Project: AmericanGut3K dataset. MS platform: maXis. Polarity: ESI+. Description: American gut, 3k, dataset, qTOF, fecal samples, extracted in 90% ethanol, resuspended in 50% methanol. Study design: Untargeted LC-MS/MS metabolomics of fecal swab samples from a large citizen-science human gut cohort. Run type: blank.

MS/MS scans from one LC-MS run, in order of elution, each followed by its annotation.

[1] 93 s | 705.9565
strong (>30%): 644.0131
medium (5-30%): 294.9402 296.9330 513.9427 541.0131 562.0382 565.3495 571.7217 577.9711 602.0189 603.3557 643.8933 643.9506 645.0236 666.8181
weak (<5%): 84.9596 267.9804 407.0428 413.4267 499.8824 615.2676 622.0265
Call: Formula only (level 4): C14H16FN7O19P2, [M+K]+.

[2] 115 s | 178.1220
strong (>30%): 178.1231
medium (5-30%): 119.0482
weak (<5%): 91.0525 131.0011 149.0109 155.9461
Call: Composition C11H16NO+; not identified further.
Fragment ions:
  178.1231 C11H16NO+ (precursor)
  119.0482 C8H7O+ loss of C3H9N

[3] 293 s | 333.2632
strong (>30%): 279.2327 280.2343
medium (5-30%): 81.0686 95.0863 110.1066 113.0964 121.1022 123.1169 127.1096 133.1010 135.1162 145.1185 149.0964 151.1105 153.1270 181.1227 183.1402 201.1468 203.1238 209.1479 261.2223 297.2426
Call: Ion C18H37O5+, likely [M+H]+ of C18H36O5; structure open. Likely class: Fatty Acyls.
Chance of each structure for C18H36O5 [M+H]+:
  10,11,12-trihydroxyoctadecanoic acid, CCCCCCC(O)C(O)C(O)CCCCCCCCC(=O)O, p=0.09
  9,11,12-trihydroxyoctadecanoic acid, CCCCCCC(O)C(O)CC(O)CCCCCCCC(=O)O, p=0.04
  9,10,12-trihydroxyoctadecanoic acid, CCCCCCC(O)CC(O)C(O)CCCCCCCC(=O)O, p=0.04
  Isophloionolic acid, O=C(O)CCCCCCCC(O)C(O)CCCCCCCCO, p=0.03
  other, p=0.80
Fragment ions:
  297.2426 C18H33O3+ loss of 2 H2O
  279.2327 C18H31O2+ loss of 3 H2O
  261.2223 C18H29O+ loss of H8O4
  201.1468 C11H21O3+
  181.1227 C11H17O2+
  153.1270 C10H17O+
  151.1105 C10H15O+
  149.0964 C10H13O+
  135.1162 C10H15+
  133.1010 C10H13+
  123.1169 C9H15+
  113.0964 C7H13O+
  95.0863 C7H11+

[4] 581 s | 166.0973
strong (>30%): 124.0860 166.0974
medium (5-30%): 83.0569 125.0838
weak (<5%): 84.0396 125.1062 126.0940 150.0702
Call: Ion C8H12N3O+, likely [M+H]+ of C8H11N3O; structure open.
Fragment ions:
  166.0974 C8H12N3O+ (precursor)
  124.0860 C6H10N3+ loss of C2H2O
